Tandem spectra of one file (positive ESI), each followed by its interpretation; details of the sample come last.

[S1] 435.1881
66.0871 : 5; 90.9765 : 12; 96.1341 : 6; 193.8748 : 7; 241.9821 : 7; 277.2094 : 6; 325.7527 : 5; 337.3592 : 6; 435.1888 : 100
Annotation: No annotation. Retention time: 195 s.

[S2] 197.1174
93.0698 : 13 <C7H9+>; 95.0854 : 7 <C7H11+>; 106.9919 : 15; 107.0855 : 36 <C8H11+ loss of C3H6O3>; 121.0647 : 6 <C8H9O+ loss of C3H8O2>; 124.0758 : 8; 125.0026 : 20; 133.1014 : 39 <C10H13+ loss of CH2O2 + H2O>; 135.1169 : 68 <C10H15+ loss of CH2O3>; 136.1205 : 9; 137.0962 : 8 <C9H13O+ loss of C2H4O2>; 152.1069 : 17; 158.0028 : 20; 161.0959 : 31 <C11H13O+ loss of 2 H2O>; 174.9850 : 8; 179.1066 : 86 <C11H15O2+ loss of H2O>; 180.1098 : 13; 197.1174 : 100 <precursor>
Annotation: [M+H]+ of C11H16O3. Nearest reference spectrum Loliolide, CC1(C)CC(O)CC2(C)OC(=O)C=C12; the fit is partial, so an isomer is as likely. Class: Organoheterocyclic compounds / Benzofurans. Retention time: 172 s.

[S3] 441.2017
145.0285 : 24 <C9H5O2+>; 177.0547 : 100 <C10H9O3+ feruloyl acylium>; 178.0581 : 11; 248.1278 : 4 <C14H18NO3+>; 265.1545 : 28 <C14H21N2O3+>; 266.1581 : 5
Annotation: Neutral formula C24H28N2O6 ([M+H]+); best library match Diferuloyl putrescine, SMILES C(=Cc1ccc(O)c(OC)c1)C(=O)NCCCCNC(=O)C=Cc1ccc(O)c(OC)c1. A positional isomer or stereoisomer could give the same spectrum. Class: Benzenoids / Phenols. Retention time: 200 s.

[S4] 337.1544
126.0914 : 3 <C7H12NO+>; 144.0810 : 4 <C10H10N+>; 180.0808 : 2 <C13H10N+>; 182.0967 : 8 <C13H12N+>; 183.1002 : 1; 226.0858 : 1; 249.1147 : 1; 250.1224 : 15 <C17H16NO+ loss of C3H5NO2>; 251.1257 : 4; 266.1176 : 2 <C17H16NO2+ loss of C3H5NO>; 276.1382 : 1; 293.1645 : 2 <C19H21N2O+ loss of CO2>; 294.1122 : 39 <C18H16NO3+ loss of C2H5N>; 295.1156 : 8; 307.1081 : 2 <C18H15N2O3+ loss of C2H6>; 308.1143 : 4; 320.1270 : 2; 337.1544 : 100 <precursor>
Annotation: Ion C20H21N2O3+, likely [M+H]+ of C20H20N2O3; structure open. Retention time: 227 s.

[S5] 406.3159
67.0545 : 15 <C5H7+>; 71.0857 : 14 <C5H11+>; 81.0336 : 50 <C5H5O+>; 81.0699 : 19 <C6H9+>; 83.0856 : 16 <C6H11+>; 95.0854 : 17 <C7H11+>; 99.0804 : 13 <C6H11O+>; 119.0856 : 11 <C9H11+>; 121.0649 : 24 <C8H9O+>; 121.1011 : 12 <C9H13+>; 131.0856 : 17 <C10H11+>; 133.1014 : 13 <C10H13+>; 193.1227 : 17 <C12H17O2+>; 195.1382 : 100 <C12H19O2+>; 196.1417 : 13; 203.1431 : 25 <C14H19O+>; 235.1690 : 49; 317.2471 : 31 <C21H33O2+ loss of H11NO4>
Annotation: Ion C21H44NO6+, likely [M+NH4]+ of C21H40O6; structure open. Retention time: 216 s.

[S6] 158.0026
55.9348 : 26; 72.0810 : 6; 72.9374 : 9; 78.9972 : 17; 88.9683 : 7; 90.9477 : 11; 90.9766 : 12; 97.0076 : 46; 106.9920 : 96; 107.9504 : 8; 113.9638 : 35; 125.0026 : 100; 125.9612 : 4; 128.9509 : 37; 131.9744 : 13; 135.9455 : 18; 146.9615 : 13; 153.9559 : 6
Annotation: Unknown. Retention time: 183 s.

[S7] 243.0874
121.1013 : 1; 169.0859 : 1; 172.0869 : 12 <C10H10N3+ loss of C2HNO2>; 173.0904 : 2; 174.1026 : 1; 190.0978 : 1; 198.0667 : 2 <C11H8N3O+ loss of CH3NO>; 200.0822 : 3 <C11H10N3O+ loss of HNCO>; 216.0766 : 11 <C11H10N3O2+ loss of HCN>; 217.0801 : 1; 218.0923 : 1; 243.0875 : 100 <precursor>
Annotation: Putatively lumichrome (C12H10N4O2, [M+H]+): Cc1cc2nc3[nH]c(=O)[nH]c(=O)c3nc2cc1C Stereochemistry is not determined. (Organoheterocyclic compounds > Pteridines and derivatives). Retention time: 182 s.

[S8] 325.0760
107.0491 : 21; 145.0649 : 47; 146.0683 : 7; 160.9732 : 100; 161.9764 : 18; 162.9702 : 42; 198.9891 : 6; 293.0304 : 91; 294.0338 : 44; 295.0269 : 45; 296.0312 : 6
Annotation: Unassigned. Retention time: 222 s.

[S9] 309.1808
57.0703 : 2; 74.0239 : 8 <C2H4NO2+>; 81.0336 : 2 <C5H5O+>; 83.0492 : 5 <C5H7O+>; 86.0965 : 18 <C5H12N+>; 96.0443 : 52 <C5H6NO+>; 97.0478 : 4; 99.8947 : 2; 112.0757 : 4 <C6H10NO+>; 130.0864 : 13 <C6H12NO2+>; 132.1021 : 10 <C6H14NO2+>; 263.1754 : 2; 292.1547 : 2; 293.1014 : 2; 309.1806 : 100 <precursor>
Annotation: Ion formula probably C16H25N2O4+. Likely class: Carboxylic acids and derivatives. Retention time: 153 s.

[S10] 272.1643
88.0757 : 18 <C4H10NO+>; 90.9766 : 9; 95.0855 : 4; 167.0855 : 100 <C13H11+>; 168.0887 : 16; 183.0805 : 3
Annotation: [M+H]+ of C17H21NO2: Diphenhydramine-N-oxide, C[N+](C)([O-])CCOC(c1ccccc1)c1ccccc1. Likely class: Benzene and substituted derivatives. Retention time: 211 s.
Ranked candidates for C17H21NO2 [M+H]+: Diphenhydramine-N-oxide, C[N+](C)([O-])CCOC(c1ccccc1)c1ccccc1, p=0.90; none of these, p=0.10

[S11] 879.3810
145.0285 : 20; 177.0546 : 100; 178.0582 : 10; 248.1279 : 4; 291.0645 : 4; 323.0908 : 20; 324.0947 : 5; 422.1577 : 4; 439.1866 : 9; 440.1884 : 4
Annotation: Unassigned. Retention time: 218 s.

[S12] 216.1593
69.0701 : 14 <C5H9+>; 80.9479 : 16; 81.0701 : 5 <C6H9+>; 90.9767 : 6; 93.0701 : 6 <C7H9+>; 95.0856 : 6 <C7H11+>; 97.0648 : 13 <C6H9O+>; 107.0854 : 9 <C8H11+>; 121.1015 : 5; 135.1169 : 33 <C10H15+ loss of CH7NO3>; 141.0913 : 5; 152.1434 : 27 <C10H18N+ loss of CH2O2 + H2O>; 153.1273 : 17 <C10H17O+ loss of CH5NO2>; 163.1120 : 7 <C11H15O+ loss of 2 H2O + NH3>; 170.1540 : 7 <C10H20NO+ loss of CH2O2>; 180.1380 : 11 <C11H18NO+ loss of 2 H2O>; 198.1491 : 100 <C11H20NO2+ loss of H2O>; 199.1524 : 10
Annotation: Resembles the [M+H]+ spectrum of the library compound (CCCC(C)CC(CN)CC(=O)O, m/z 188.1645); the precursor differs by +CO. (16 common, 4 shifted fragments) Ion C11H22NO3+, neutral C11H21NO3. The formula is firmer than the structure. Retention time: 195 s.

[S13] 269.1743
81.0699 : 13 <C6H9+>; 93.0697 : 7 <C7H9+>; 95.0854 : 11 <C7H11+>; 105.0698 : 5 <C8H9+>; 107.0855 : 7 <C8H11+>; 109.1012 : 6 <C8H13+>; 119.0857 : 5 <C9H11+>; 133.1013 : 9 <C10H13+>; 135.0806 : 16 <C9H11O+>; 149.1327 : 5 <C11H17+>; 173.1326 : 9 <C13H17+ loss of C2H8O4>; 179.1068 : 21 <C11H15O2+ loss of C4H10O2>; 193.1228 : 9 <C12H17O2+ loss of C3H8O2>; 197.1175 : 24 <C11H17O3+ loss of C4H8O>; 205.1588 : 7 <C14H21O+ loss of CH2O2 + H2O>; 233.1533 : 11 <C15H21O2+ loss of 2 H2O>; 251.1636 : 6 <C15H23O3+ loss of H2O>; 269.1743 : 100 <precursor>
Annotation: Ion formula C15H25O4+; adduct and structure open. Retention time: 155 s.

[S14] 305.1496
90.9766 : 27; 154.0864 : 4; 160.0756 : 100 <C10H10NO+>; 161.0789 : 11; 269.1276 : 4; 287.1385 : 30 <C16H19N2O3+ loss of H2O>; 288.1414 : 5
Annotation: Ion C16H21N2O4+, likely [M+H]+ of C16H20N2O4; structure open. Likely class: Indoles and derivatives. Retention time: 157 s.
Ranked candidates for C16H20N2O4 [M+H]+: O=C(O)CCCCC(=O)NCCc1c[nH]c2ccc(O)cc12 (in silico), p=0.20; none of these, p=0.80

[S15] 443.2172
72.0810 : 4; 145.0285 : 21 <C9H5O2+>; 177.0547 : 100 <C10H9O3+>; 178.0580 : 12; 250.1435 : 11 <C14H20NO3+>; 267.1700 : 44 <C14H23N2O3+>; 268.1735 : 7
Annotation: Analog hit: Diferuloyl putrescine | COc1cc(C=CC(=O)NCCCCNC(=O)C=Cc2ccc(O)c(OC)c2)ccc1O | [M+H]+ | delta +2.0157 | +H2. 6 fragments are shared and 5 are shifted. Ion C24H31N2O6+, neutral C24H30N2O6. Likely change: two more hydrogens (a reduced form). The formula is firmer than the structure. Retention time: 196 s.

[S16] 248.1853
67.0545 : 3; 81.0700 : 4; 95.0857 : 6 <C7H11+>; 118.0862 : 5; 124.0872 : 18; 125.0598 : 4 <C7H9O2+>; 129.0547 : 7 <C6H9O3+>; 133.1013 : 8 <C10H13+>; 135.1170 : 100 <C10H15+>; 136.1202 : 11; 149.1324 : 7 <C11H17+ loss of CH9NO4>; 157.0495 : 7; 159.1168 : 4; 177.1272 : 13 <C12H17O+ loss of H9NO3>; 195.1382 : 23 <C12H19O2+ loss of 2 H2O + NH3>; 213.1489 : 11 <C12H21O3+ loss of H2O + NH3>; 224.9273 : 4; 226.9550 : 3
Annotation: Ion C12H26NO4+, likely [M+NH4]+ of C12H22O4; structure open. Retention time: 157 s.

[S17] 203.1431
69.0702 : 3; 109.0649 : 6 <C7H9O+ loss of C7H10>; 119.0856 : 81 <C9H11+ loss of C5H8O>; 120.0889 : 7; 127.0756 : 4; 131.0856 : 3; 159.1167 : 100 <C12H15+ loss of C2H4O>; 160.1201 : 13; 169.0858 : 3; 187.0868 : 4; 203.1431 : 17 <precursor>
Annotation: Ion formula C14H19O+; adduct and structure open. Retention time: 169 s.

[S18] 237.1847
69.0702 : 9 <C5H9+>; 81.0699 : 36 <C6H9+>; 83.0856 : 10 <C6H11+>; 86.0965 : 7; 90.9766 : 7; 95.0855 : 100 <C7H11+>; 97.1012 : 14 <C7H13+>; 107.0854 : 10 <C8H11+>; 109.1012 : 55 <C8H13+>; 121.1013 : 33 <C9H13+>; 123.0805 : 11 <C8H11O+>; 123.1170 : 21 <C9H15+>; 137.1325 : 10 <C10H17+>; 139.1120 : 9 <C9H15O+ loss of C6H10O>; 163.1115 : 9 <C11H15O+ loss of C4H10O>; 177.1639 : 11 <C13H21+ loss of C2H4O2>; 219.1743 : 7 <C15H23O+ loss of H2O>; 237.1847 : 40 <precursor>
Annotation: Ion formula C15H25O2+; adduct and structure open. Retention time: 191 s.

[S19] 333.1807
81.0335 : 4 <C5H5O+>; 81.0700 : 3; 97.0647 : 5 <C6H9O+>; 107.0491 : 6 <C7H7O+>; 120.0808 : 7 <C8H10N+>; 128.9536 : 6; 162.0912 : 5 <C10H12NO+>; 207.1131 : 3; 228.1252 : 6; 241.1326 : 3; 243.1492 : 5 <C15H19N2O+ loss of C3H6O3>; 245.1278 : 8 <C14H17N2O2+ loss of C4H8O2>; 257.1646 : 100 <C16H21N2O+ loss of C2H4O3>; 258.1682 : 19; 260.1513 : 6; 301.1544 : 28 <C17H21N2O3+ loss of CH4O>; 302.1601 : 10; 333.1806 : 46 <precursor>
Annotation: Ion C18H25N2O4+, likely [M+H]+ of C18H24N2O4; structure open. Retention time: 209 s.

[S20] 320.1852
93.0698 : 4 <C7H9+>; 97.0648 : 7 <C6H9O+>; 107.0492 : 9 <C7H7O+>; 108.0807 : 14; 126.0915 : 8; 133.0650 : 100 <C9H9O+>; 134.0684 : 10; 147.0804 : 15 <C10H11O+>; 173.0963 : 19 <C12H13O+>; 191.1069 : 11 <C12H15O2+>; 194.0814 : 5 <C10H12NO3+>; 196.0972 : 48 <C10H14NO3+>; 197.1002 : 6; 233.1648 : 4; 239.1067 : 10 <C16H15O2+ loss of C2H11NO2>; 267.1377 : 6 <C18H19O2+ loss of 2 H2O + NH3>; 285.1480 : 5 <C18H21O3+ loss of H2O + NH3>; 303.1702 : 9
Annotation: Ion formula C18H26NO4+; adduct and structure open. Retention time: 181 s.

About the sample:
Sample origin: Homo sapiens
Mass spectrometer: Q Exactive
Clinical group: schizophrenia
Method: positive mode, Q Exactive
Material: stool
Project: Schizophrenia and aging study
Accession: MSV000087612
